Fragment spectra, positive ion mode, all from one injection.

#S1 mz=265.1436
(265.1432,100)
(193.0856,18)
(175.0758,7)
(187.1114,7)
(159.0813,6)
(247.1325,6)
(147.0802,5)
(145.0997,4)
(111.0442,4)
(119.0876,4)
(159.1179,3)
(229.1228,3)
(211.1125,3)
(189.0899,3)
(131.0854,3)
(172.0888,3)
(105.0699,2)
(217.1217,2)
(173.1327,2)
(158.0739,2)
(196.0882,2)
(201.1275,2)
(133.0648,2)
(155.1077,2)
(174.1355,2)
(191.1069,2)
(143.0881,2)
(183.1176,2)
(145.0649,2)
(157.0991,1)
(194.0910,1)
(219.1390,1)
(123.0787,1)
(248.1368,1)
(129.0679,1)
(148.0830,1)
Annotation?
Ion formula C15H21O4+; adduct and structure open. Observed at 140 s.

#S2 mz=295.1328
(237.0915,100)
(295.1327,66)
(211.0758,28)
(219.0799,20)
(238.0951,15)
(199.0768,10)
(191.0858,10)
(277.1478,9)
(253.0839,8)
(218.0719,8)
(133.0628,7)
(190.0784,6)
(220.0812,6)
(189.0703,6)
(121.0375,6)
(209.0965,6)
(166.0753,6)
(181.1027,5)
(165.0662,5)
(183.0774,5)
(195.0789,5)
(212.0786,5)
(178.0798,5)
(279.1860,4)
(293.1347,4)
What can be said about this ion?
Main product ions: 237.0915 C16H13O2+, 219.0799 C16H11O+, 211.0758 C14H11O2+. Ion formula C19H19O3+; adduct and structure open. Observed at 185 s.
Chance of each structure for C19H18O3 [M+H]+: O=C1C=CCCc2ccc(O)c(c2)-c2cc(ccc2O)CC1 (14%); O=C1C=CCCCc2ccc(O)c(c2)-c2cc(ccc2O)C1 (3%); not listed (83%)

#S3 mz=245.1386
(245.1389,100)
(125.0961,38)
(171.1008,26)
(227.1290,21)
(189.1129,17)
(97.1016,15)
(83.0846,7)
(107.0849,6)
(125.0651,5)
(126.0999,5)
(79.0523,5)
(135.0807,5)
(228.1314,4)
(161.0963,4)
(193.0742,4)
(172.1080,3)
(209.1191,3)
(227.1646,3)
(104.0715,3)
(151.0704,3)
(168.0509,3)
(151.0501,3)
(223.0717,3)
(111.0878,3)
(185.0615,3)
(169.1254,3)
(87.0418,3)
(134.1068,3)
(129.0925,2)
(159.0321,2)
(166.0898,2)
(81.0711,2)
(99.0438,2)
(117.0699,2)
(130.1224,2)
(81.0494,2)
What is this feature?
Peaks explained: 227.1290 C12H19O4+, 189.1129 C9H17O4+, 171.1008 C9H15O3+, 125.0961 C8H13O+. Ion formula C12H21O5+; adduct and structure open. Observed at 170 s.

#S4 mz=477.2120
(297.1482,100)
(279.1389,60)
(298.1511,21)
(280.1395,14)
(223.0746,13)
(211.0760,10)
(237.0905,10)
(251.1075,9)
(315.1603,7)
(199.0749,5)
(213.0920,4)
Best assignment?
Main product ions: 297.1482 C19H21O3+, 279.1389 C19H19O2+, 237.0905 C16H13O2+, 211.0760 C14H11O2+. Ion C25H33O9+, likely [M+H]+ of C25H32O9; structure open. Observed at 190 s.

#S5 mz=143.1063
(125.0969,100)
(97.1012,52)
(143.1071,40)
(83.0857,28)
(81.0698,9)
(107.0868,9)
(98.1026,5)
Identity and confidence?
Ion C8H15O2+, likely [M+H]+ of C8H14O2; structure open. Class: Lactones. Observed at 150 s.
Chance of each structure for C8H14O2 [M+H]+: CCCC1CCCC(=O)O1 (21%); gamma-Octanolactone, CCCCC1CCC(=O)O1 (12%); not listed (67%)

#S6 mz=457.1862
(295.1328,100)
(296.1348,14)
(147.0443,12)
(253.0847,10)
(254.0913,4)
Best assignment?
Ion formula C25H29O8+; adduct and structure open. Observed at 190 s.

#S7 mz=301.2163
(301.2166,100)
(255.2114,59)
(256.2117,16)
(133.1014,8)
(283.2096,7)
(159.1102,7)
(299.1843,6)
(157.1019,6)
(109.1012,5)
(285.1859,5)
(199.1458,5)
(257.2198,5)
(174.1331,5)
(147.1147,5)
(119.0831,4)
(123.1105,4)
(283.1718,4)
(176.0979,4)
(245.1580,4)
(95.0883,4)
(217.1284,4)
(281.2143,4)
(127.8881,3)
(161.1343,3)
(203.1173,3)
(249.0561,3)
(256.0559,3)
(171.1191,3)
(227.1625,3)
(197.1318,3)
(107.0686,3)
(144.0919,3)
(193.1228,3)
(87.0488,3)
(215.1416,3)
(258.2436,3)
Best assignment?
Ion formula C20H29O2+; adduct and structure open. Class: Prenol lipids. Observed at 303 s.

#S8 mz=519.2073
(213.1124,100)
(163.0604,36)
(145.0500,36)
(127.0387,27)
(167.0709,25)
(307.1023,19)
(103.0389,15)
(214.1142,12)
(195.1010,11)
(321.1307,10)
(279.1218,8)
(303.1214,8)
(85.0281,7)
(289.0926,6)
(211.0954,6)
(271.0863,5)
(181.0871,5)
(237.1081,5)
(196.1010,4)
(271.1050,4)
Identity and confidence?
Ion C23H35O13+, likely [M+H]+ of C23H34O13; structure open. Class: Saccharolipids. Observed at 145 s.
Chance of each structure for C23H34O13 [M+H]+: COc1cc(CCCO)cc(OC)c1OC1OC(COC(=O)CC(C)(O)CC(=O)O)C(O)C(O)C1O (in silico) (16%); not listed (84%)

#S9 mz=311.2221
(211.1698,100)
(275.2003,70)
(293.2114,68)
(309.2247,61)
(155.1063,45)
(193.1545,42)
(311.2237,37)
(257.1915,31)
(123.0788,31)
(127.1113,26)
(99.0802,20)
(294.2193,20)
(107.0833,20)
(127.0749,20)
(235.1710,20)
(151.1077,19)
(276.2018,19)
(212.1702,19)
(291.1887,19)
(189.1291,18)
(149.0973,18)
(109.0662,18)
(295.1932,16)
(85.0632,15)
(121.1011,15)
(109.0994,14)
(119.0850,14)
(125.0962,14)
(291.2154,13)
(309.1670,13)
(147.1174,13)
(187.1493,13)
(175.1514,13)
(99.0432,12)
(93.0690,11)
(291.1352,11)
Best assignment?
Assigned ions: 293.2114 C18H29O3+, 275.2003 C18H27O2+, 211.1698 C13H23O2+. Ion formula C18H31O4+; adduct and structure open. Observed at 219 s.

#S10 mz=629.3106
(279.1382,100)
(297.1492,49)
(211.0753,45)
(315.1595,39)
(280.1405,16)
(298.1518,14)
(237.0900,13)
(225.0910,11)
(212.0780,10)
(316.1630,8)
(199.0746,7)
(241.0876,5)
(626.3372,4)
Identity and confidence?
Peaks explained: 315.1595 C19H23O4+, 297.1492 C19H21O3+, 279.1382 C19H19O2+, 211.0753 C14H11O2+. Ion formula C38H45O8+; adduct and structure open. Observed at 196 s.

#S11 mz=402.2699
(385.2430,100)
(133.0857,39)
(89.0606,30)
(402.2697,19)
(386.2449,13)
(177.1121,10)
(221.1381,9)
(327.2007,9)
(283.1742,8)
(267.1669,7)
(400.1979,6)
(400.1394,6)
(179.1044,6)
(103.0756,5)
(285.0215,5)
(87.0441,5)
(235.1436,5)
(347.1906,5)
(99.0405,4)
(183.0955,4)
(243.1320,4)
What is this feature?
Fragments: 385.2430 C17H37O9+, 89.0606 C4H9O2+. Ion C17H40NO9+, likely [M+NH4]+ of C17H36O9; structure open. Observed at 150 s.
Chance of each structure for C17H36O9 [M+NH4]+: CC(O)COCCOCCOCCOCCOCCOCCOCCO (15%); COCCOCCOCCOCCOCCOCCOCCOCCO (10%); OCCCOCCOCCOCCOCCOCCOCCOCCO (in silico) (9%); not listed (66%)
